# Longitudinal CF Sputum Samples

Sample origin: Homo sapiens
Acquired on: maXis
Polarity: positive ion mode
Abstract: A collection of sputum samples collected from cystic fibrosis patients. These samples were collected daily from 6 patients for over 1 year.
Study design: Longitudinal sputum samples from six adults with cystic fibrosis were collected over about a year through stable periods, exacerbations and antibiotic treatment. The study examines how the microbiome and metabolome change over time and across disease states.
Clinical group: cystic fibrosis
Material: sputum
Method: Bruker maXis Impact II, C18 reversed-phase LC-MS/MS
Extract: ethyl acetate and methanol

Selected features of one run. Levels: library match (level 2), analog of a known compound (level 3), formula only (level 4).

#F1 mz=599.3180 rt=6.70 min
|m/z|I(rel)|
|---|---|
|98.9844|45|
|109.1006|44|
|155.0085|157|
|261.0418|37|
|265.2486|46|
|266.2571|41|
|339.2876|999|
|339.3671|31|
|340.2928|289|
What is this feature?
Ion C27H52O12P+, likely [M+H]+ of C27H51O12P; structure open. Likely class: Glycerophospholipids. Estimated probability 0.95.
Peak assignments: m/z 339.2876 C21H39O3+ | m/z 109.1006 C8H13+ | m/z 98.9844 H4O4P+

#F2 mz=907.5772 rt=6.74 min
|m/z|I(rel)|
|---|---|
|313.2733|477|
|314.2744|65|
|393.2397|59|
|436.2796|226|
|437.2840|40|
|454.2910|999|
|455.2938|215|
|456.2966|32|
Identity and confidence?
Composition C42H89N2O14P2+; not identified further. Likely class: Glycerophospholipids. Estimated probability 1.00.
Peak assignments: m/z 454.2910 C21H45NO7P+ | m/z 436.2796 C21H43NO6P+ | m/z 393.2397 C19H38O6P+ | m/z 313.2733 C19H37O3+

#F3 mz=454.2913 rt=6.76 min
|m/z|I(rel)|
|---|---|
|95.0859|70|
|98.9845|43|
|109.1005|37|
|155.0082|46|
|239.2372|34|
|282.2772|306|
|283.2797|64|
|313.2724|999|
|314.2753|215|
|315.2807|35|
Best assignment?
Fragments are those of a lysophosphatidylethanolamine. Mass fits LPE 16:0, C21H44NO7P, as [M+H]+.
Peak assignments: m/z 313.2724 C19H37O3+ | m/z 98.9845 H4O4P+ | m/z 95.0859 C7H11+

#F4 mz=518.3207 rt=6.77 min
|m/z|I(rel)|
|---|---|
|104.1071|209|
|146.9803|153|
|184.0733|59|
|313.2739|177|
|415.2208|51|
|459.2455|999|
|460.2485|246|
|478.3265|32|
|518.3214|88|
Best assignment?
[M+Na]+ of C24H50NO7P. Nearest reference: LPC 16:0; the fit is partial. The spectrum gives chain length, not branching or attachment site. Belongs to lysophosphatidylcholine.
Peak assignments: m/z 518.3214 C24H50NNaO7P+ precursor | m/z 459.2455 C21H41NaO7P+ (loss of C3H9N) | m/z 415.2208 C19H37NaO6P+ | m/z 313.2739 C19H37O3+ | m/z 104.1071 C5H14NO+

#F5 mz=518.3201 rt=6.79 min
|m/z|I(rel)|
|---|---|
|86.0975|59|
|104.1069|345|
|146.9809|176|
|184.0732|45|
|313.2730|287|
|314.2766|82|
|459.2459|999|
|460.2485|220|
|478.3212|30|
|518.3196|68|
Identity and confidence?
Tentative: LPC 16:0 (C24H50NO7P, [M+Na]+). Branching and the place of the chain on the backbone are not determined. Belongs to lysophosphatidylcholine.
Peak assignments: m/z 518.3196 C24H50NNaO7P+ precursor | m/z 459.2459 C21H41NaO7P+ (loss of C3H9N) | m/z 313.2730 C19H37O3+ | m/z 146.9809 C2H5NaO4P+ | m/z 104.1069 C5H14NO+

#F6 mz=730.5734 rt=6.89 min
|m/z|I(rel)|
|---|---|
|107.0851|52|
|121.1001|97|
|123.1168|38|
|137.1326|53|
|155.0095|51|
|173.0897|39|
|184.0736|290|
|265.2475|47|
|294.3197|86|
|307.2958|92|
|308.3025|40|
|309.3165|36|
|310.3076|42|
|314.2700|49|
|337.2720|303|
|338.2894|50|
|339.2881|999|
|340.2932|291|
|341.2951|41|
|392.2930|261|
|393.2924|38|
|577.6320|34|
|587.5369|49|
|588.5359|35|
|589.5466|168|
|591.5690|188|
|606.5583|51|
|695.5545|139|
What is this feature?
Composition C41H81NO7P+; not identified further. Likely class: Glycerophospholipids. Estimated probability 0.99.
Peak assignments: m/z 606.5583 C35H77NO4P+ | m/z 591.5690 C39H75O3+ | m/z 587.5369 C39H71O3+ | m/z 339.2881 C21H39O3+ | m/z 337.2720 C21H37O3+ | m/z 155.0095 C3H8O5P+ | m/z 137.1326 C10H17+ | m/z 121.1001 C9H13+ | m/z 107.0851 C8H11+

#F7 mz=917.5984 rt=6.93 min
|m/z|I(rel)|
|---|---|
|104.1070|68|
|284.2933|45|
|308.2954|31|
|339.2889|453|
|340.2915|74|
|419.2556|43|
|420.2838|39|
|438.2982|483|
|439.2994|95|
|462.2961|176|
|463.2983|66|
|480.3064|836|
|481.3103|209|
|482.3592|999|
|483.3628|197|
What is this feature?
Not annotated.

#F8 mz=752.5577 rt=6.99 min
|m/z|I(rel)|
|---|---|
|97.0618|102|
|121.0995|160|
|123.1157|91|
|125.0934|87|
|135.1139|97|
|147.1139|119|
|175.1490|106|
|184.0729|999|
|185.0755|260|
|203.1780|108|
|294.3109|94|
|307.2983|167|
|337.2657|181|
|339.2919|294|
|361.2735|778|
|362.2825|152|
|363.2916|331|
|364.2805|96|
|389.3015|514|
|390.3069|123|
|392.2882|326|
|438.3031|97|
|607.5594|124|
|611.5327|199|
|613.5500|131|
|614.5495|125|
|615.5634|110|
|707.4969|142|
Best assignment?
Composition C43H79NO7P+; not identified further. Likely class: Glycerophospholipids. Estimated probability 0.99.
Peak assignments: m/z 707.4969 C41H72O7P+ (loss of C2H7N) | m/z 614.5495 C40H72NO3+ | m/z 363.2916 C26H37N+• | m/z 361.2735 C23H37O3+ | m/z 339.2919 C24H37N+• | m/z 307.2983 C21H39O+ | m/z 123.1157 C9H15+

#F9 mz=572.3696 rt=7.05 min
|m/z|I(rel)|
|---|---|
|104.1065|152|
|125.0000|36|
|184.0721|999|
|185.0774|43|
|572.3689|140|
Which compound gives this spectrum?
Fragments are those of a lysophosphatidylcholine. Mass fits LPC 22:4, C30H54NO7P, as [M+H]+. The chain is known only by its carbons and double bonds.
Peak assignments: m/z 572.3689 C30H55NO7P+ precursor | m/z 104.1065 C5H14NO+

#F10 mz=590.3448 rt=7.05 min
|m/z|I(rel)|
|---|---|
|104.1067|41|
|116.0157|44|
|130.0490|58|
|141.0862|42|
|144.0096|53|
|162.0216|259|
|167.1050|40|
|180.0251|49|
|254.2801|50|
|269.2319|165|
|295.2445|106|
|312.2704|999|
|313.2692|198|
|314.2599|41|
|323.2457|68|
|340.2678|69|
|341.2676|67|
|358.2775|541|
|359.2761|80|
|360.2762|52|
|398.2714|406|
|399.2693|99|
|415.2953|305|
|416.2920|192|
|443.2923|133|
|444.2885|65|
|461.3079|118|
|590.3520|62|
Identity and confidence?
Ion C28H52N3O8S+, likely [M+H]+ of C28H51N3O8S; structure open. Estimated probability 0.91.
Peak assignments: m/z 590.3520 C28H52N3O8S+ precursor | m/z 444.2885 C22H42N3O4S+ | m/z 443.2923 C23H43N2O4S+ | m/z 416.2920 C21H42N3O3S+ | m/z 415.2953 C25H39N2O3+ | m/z 398.2714 C22H40NO3S+ | m/z 359.2761 C24H39S+ | m/z 358.2775 C20H40NO2S+ | m/z 341.2676 C20H37O4+ | m/z 312.2704 C19H38NS+ | m/z 295.2445 C19H35S+ | m/z 180.0251 C3H6N3O6+ | m/z 162.0216 C5H8NO3S+ | m/z 130.0490 C5H8NO3+ | m/z 116.0157 C4H6NOS+ | m/z 104.1067 C5H14NO+

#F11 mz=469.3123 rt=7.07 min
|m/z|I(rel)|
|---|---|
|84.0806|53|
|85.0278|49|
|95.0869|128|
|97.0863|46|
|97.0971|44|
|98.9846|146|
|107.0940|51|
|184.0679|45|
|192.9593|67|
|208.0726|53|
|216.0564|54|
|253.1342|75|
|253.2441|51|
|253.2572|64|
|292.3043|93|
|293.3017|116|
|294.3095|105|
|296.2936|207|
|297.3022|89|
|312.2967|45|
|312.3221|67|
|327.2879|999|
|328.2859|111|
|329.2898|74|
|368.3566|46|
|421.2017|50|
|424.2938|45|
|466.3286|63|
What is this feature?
No annotation.

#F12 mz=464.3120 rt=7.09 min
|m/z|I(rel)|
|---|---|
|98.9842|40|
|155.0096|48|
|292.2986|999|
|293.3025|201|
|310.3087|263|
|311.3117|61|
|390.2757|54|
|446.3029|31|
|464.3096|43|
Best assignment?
C23H46NO6P, seen as [M+H]+: LPE O-18:2. The chain is known only by its carbons and double bonds. Class: ether lysophosphatidylethanolamine.
Peak assignments: m/z 464.3096 C23H47NO6P+ precursor | m/z 446.3029 C23H45NO5P+ (loss of H2O) | m/z 390.2757 C20H41NO4P+ (loss of C3H6O2) | m/z 310.3087 C20H40NO+ | m/z 292.2986 C20H38N+ | m/z 155.0096 C3H8O5P+
